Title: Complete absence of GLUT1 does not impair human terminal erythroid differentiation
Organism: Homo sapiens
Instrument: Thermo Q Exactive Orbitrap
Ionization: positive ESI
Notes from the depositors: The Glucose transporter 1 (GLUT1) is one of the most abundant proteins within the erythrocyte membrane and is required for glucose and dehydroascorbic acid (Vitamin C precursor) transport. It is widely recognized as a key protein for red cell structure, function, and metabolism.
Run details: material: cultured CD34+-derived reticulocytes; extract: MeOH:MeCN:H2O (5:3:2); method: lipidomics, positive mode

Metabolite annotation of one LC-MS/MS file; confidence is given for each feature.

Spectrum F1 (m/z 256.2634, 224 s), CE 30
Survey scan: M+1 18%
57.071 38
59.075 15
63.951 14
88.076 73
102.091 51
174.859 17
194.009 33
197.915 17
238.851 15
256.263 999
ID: Fragments: 102.091 C5H12NO+, 88.076 C4H10NO+, 57.071 C4H9+. Ion formula C16H34NO+; adduct and structure open. Estimated probability 0.98.
Structure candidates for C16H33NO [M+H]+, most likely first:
4-Dodecylmorpholine, CCCCCCCCCCCCN1CCOCC1 0.25
Palmitamide, CCCCCCCCCCCCCCCC(N)=O 0.10
something else 0.65

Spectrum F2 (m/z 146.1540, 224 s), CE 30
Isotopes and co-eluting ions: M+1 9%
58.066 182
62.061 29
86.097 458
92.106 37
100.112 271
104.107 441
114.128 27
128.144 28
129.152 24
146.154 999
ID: Fragments: 104.107 C5H14NO+, 86.097 C5H12N+. Ion C8H20NO+, likely [M+H]+ of C8H19NO; structure open. Class: Organonitrogen compounds. Estimated probability 0.90.
Structure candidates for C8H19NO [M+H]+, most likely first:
N-ethyl-N-propylpropan-1-amine oxide, CCC[N+]([O-])(CC)CCC 0.31
CCCC[N+](C)([O-])CCC (in silico) 0.06
something else 0.63

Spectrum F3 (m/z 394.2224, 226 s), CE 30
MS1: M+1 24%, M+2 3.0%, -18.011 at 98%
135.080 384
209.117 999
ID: Assigned ions: 209.117 C12H17O3+, 135.080 C9H11O+. Best structure, with high confidence: Bisphenol A bis(2,3-dihydroxypropyl) ether, CC(C)(c1ccc(OCC(O)CO)cc1)c1ccc(OCC(O)CO)cc1 (C21H28O6, [M+NH4]+). Estimated probability 0.93.
Structure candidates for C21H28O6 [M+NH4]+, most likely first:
Bisphenol A bis(2,3-dihydroxypropyl) ether, CC(C)(c1ccc(OCC(O)CO)cc1)c1ccc(OCC(O)CO)cc1 0.93
something else 0.07

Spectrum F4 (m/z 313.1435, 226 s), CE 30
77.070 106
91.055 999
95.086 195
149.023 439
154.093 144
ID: Fragment formulas: 149.023 C8H5O3+, 91.055 C7H7+. [M+H]+ of C19H20O4: Benzyl butyl phthalate, CCCCOC(=O)c1ccccc1C(=O)OCc1ccccc1, or an isomer much like it. Class: Benzene and substituted derivatives. Estimated probability 0.92.
Structure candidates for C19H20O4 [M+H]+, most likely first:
Benzyl butyl phthalate, CCCCOC(=O)c1ccccc1C(=O)OCc1ccccc1 0.92
something else 0.08

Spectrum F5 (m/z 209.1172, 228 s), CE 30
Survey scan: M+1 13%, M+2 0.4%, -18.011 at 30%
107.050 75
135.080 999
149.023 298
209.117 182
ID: Peaks explained: 135.080 C9H11O+, 107.050 C7H7O+. Ion formula C12H17O3+; adduct and structure open. Possibly formed in the source. Estimated probability 0.99.

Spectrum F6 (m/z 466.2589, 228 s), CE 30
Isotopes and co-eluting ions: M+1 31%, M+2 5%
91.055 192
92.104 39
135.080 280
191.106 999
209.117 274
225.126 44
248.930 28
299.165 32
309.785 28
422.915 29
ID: Ion formula C28H36NO5+; adduct and structure open. Another ion of the same compound would help confirm this. Estimated probability 0.97.

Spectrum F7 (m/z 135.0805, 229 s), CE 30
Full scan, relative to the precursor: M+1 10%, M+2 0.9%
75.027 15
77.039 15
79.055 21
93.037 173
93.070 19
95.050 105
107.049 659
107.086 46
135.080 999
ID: Fragments: 107.086 C8H11+, 107.049 C7H7O+, 95.050 C6H7O+. Ion formula C9H11O+; adduct and structure open. Class: Phenol ethers. Estimated probability 1.00.

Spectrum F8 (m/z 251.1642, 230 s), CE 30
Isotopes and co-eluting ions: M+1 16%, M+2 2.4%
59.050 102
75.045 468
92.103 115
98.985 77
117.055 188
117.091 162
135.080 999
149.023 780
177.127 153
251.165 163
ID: Fragments: 135.080 C9H11O+, 117.091 C6H13O2+, 117.055 C5H9O3+, 75.045 C3H7O2+. Ion formula C15H23O3+; adduct and structure open. Possibly formed in the source. Estimated probability 0.99.

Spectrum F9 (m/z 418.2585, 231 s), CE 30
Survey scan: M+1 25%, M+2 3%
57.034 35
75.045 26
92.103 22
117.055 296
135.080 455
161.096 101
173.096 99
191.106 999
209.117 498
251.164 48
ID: Ion C24H36NO5+, likely [M+NH4]+ of C24H32O5; structure open. Class: Benzene and substituted derivatives. Estimated probability 0.99.
Structure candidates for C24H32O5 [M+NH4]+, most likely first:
CCCOCC(O)COc1ccc(C(C)(C)c2ccc(OCC3CO3)cc2)cc1 0.27
CC(C)OCC(O)COc1ccc(C(C)(C)c2ccc(OCC3CO3)cc2)cc1 (in silico) 0.16
something else 0.57

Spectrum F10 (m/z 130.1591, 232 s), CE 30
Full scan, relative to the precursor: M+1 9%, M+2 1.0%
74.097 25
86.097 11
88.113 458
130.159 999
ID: Fragment formulas: 88.113 C5H14N+, 74.097 C4H12N+. Ion formula C8H20N+; adduct and structure open. Class: Organonitrogen compounds. Estimated probability 1.00.

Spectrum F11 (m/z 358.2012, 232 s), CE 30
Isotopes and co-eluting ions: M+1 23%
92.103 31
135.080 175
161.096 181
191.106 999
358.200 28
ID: Ion formula C21H28NO4+; adduct and structure open. Another ion of the same compound would help confirm this. Estimated probability 0.98.

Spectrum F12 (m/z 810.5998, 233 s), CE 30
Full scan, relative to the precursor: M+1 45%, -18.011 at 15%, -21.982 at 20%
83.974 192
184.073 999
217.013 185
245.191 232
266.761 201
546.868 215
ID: Assigned ions: 245.191 C17H25O+, 184.073 C5H15NO4P+. [M+H]+ of PC 38:4, C46H84NO8P (rule-based lipid annotation).

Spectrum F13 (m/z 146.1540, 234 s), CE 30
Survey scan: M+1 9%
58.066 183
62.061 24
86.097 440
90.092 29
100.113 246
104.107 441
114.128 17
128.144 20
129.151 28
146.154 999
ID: Peaks explained: 104.107 C5H14NO+, 100.113 C6H14N+, 86.097 C5H12N+. Ion C8H20NO+, likely [M+H]+ of C8H19NO; structure open. Class: Organonitrogen compounds. Estimated probability 0.90.
Structure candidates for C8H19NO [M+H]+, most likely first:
N-ethyl-N-propylpropan-1-amine oxide, CCC[N+]([O-])(CC)CCC 0.31
CCCC[N+](C)([O-])CCC (in silico) 0.06
something else 0.63

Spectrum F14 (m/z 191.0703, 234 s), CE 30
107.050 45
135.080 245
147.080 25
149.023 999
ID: Ion formula C11H11O3+; adduct and structure open. Estimated probability 0.96.
Structure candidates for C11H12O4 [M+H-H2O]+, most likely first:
2-propoxycarbonylbenzoic acid, CCCOC(=O)c1ccccc1C(=O)O 0.34
something else 0.66

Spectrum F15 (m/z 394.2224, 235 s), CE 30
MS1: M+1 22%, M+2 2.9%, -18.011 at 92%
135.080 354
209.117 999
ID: Assigned ions: 209.117 C12H17O3+, 135.080 C9H11O+. Best structure, with high confidence: Bisphenol A bis(2,3-dihydroxypropyl) ether, CC(C)(c1ccc(OCC(O)CO)cc1)c1ccc(OCC(O)CO)cc1 (C21H28O6, [M+NH4]+). Class: Benzene and substituted derivatives. Estimated probability 0.93.
Structure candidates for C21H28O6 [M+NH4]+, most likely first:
Bisphenol A bis(2,3-dihydroxypropyl) ether, CC(C)(c1ccc(OCC(O)CO)cc1)c1ccc(OCC(O)CO)cc1 0.93
something else 0.07

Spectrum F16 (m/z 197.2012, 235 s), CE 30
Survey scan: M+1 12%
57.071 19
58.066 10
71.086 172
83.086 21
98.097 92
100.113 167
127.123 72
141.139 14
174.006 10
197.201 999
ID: Main product ions: 127.123 C7H15N2+, 100.113 C6H14N+, 98.097 C6H12N+, 71.086 C5H11+. Ion formula C12H25N2+; adduct and structure open. Estimated probability 0.99.

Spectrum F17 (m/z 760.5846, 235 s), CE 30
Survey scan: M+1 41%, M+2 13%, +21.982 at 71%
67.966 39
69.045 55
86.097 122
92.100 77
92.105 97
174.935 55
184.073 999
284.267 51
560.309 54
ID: Main product ions: 184.073 C5H15NO4P+, 86.097 C5H12N+. [M+H]+ of PC 34:1, C42H82NO8P (rule-based lipid annotation). Sum composition; the individual chains are not resolved.

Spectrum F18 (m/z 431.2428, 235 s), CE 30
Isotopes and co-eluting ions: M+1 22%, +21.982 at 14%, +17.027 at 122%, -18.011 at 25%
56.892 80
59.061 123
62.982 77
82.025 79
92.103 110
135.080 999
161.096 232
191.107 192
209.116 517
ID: Ion formula C25H35O6+; adduct and structure open. Another ion of the same compound would help confirm this. Estimated probability 0.91.

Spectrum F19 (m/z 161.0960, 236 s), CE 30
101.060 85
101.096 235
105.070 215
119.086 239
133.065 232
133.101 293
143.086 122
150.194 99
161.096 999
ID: Fragments: 133.101 C10H13+, 133.065 C9H9O+, 119.086 C9H11+. Ion formula C11H13O+; adduct and structure open. Estimated probability 0.99.

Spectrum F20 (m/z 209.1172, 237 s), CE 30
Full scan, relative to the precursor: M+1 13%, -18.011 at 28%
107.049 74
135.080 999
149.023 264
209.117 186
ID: Assigned ions: 135.080 C9H11O+, 107.049 C7H7O+. Ion formula C12H17O3+; adduct and structure open. Possibly formed in the source. Estimated probability 0.99.

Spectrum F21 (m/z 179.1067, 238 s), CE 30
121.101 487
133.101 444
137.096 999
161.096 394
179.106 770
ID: Fragments: 137.096 C9H13O+, 133.101 C10H13+, 121.101 C9H13+. Ion C11H15O2+, likely [M+H]+ of C11H14O2; structure open. Estimated probability 0.95.

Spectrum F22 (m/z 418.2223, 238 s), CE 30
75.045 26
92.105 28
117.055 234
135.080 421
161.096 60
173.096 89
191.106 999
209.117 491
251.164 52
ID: Fragment formulas: 191.106 C12H15O2+, 173.096 C12H13O+, 161.096 C11H13O+, 135.080 C9H11O+, 117.055 C5H9O3+. Ion C23H32NO6+, likely [M+NH4]+ of C23H28O6; structure open. Class: Benzene and substituted derivatives. Estimated probability 0.99.
Structure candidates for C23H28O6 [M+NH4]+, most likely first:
CC(=O)OCC(O)COc1ccc(C(C)(C)c2ccc(OCC3CO3)cc2)cc1 0.48
CC(=O)OC(CO)COc1ccc(C(C)(C)c2ccc(OCC3CO3)cc2)cc1 (in silico) 0.05
something else 0.47

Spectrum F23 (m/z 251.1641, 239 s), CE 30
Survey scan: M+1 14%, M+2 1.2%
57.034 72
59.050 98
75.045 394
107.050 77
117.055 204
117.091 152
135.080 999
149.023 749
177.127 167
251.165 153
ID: Fragments: 135.080 C9H11O+, 117.055 C5H9O3+, 75.045 C3H7O2+. Ion formula C15H23O3+; adduct and structure open. Possibly formed in the source. Estimated probability 0.99.

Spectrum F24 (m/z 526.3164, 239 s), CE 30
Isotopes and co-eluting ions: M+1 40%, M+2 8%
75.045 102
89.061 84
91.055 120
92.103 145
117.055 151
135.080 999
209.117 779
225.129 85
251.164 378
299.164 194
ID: Ion C31H44NO6+, likely [M+NH4]+ of C31H40O6; structure open. Class: Benzene and substituted derivatives. Estimated probability 0.93.
Structure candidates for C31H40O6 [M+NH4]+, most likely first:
CC(C)OCC(O)COc1ccc(C(C)(C)c2ccc(OCC(O)COCc3ccccc3)cc2)cc1 (in silico) 0.21
something else 0.79

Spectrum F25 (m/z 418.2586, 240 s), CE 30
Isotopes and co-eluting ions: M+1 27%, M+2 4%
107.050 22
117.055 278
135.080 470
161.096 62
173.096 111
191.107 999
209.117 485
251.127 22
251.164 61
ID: Assigned ions: 209.117 C12H17O3+, 191.107 C12H15O2+, 135.080 C9H11O+. Ion C24H36NO5+, likely [M+NH4]+ of C24H32O5; structure open. Class: Benzene and substituted derivatives. Estimated probability 0.99.
Structure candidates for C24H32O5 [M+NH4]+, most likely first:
CCCOCC(O)COc1ccc(C(C)(C)c2ccc(OCC3CO3)cc2)cc1 0.27
CC(C)OCC(O)COc1ccc(C(C)(C)c2ccc(OCC3CO3)cc2)cc1 (in silico) 0.16
something else 0.57

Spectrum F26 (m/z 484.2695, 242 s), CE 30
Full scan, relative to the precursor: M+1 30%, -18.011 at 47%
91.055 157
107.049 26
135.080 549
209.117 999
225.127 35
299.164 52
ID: Fragment formulas: 299.164 C19H23O3+, 209.117 C12H17O3+, 135.080 C9H11O+, 91.055 C7H7+. Ion C28H38NO6+, likely [M+NH4]+ of C28H34O6; structure open. Class: Benzene and substituted derivatives. Estimated probability 0.99.
Structure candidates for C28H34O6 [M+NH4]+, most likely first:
CC(C)(c1ccc(OCC(O)CO)cc1)c1ccc(OCC(O)COCc2ccccc2)cc1 (in silico) 0.22
something else 0.78

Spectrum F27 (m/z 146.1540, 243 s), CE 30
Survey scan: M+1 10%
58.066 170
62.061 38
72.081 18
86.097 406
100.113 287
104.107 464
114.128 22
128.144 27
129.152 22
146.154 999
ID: Fragments: 128.144 C8H18N+, 104.107 C5H14NO+, 100.113 C6H14N+, 86.097 C5H12N+, 62.061 C2H8NO+, 58.066 C3H8N+. Ion C8H20NO+, likely [M+H]+ of C8H19NO; structure open. Class: Organonitrogen compounds. Estimated probability 0.90.
Structure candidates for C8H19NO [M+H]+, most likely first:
N-ethyl-N-propylpropan-1-amine oxide, CCC[N+]([O-])(CC)CCC 0.31
CCCC[N+](C)([O-])CCC (in silico) 0.06
something else 0.63

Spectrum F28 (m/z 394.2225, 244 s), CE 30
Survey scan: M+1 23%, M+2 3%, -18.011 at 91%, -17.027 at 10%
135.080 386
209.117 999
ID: Main product ions: 209.117 C12H17O3+, 135.080 C9H11O+. Best structure, with high confidence: Bisphenol A bis(2,3-dihydroxypropyl) ether, CC(C)(c1ccc(OCC(O)CO)cc1)c1ccc(OCC(O)CO)cc1 (C21H28O6, [M+NH4]+). Estimated probability 0.93.
Structure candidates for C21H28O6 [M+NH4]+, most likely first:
Bisphenol A bis(2,3-dihydroxypropyl) ether, CC(C)(c1ccc(OCC(O)CO)cc1)c1ccc(OCC(O)CO)cc1 0.93
something else 0.07

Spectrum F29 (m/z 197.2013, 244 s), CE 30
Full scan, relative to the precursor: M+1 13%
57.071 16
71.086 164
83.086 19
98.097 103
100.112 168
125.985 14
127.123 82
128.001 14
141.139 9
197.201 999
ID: Fragments: 127.123 C7H15N2+, 100.112 C6H14N+, 98.097 C6H12N+, 71.086 C5H11+. Ion formula C12H25N2+; adduct and structure open. Estimated probability 0.99.

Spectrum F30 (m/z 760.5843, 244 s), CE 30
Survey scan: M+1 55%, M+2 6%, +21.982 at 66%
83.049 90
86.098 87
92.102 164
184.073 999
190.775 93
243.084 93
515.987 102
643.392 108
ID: Fragment formulas: 184.073 C5H15NO4P+, 86.098 C5H12N+, 83.049 C5H7O+. [M+H]+ of PC 34:1, C42H82NO8P (rule-based lipid annotation). Sum composition; the individual chains are not resolved.
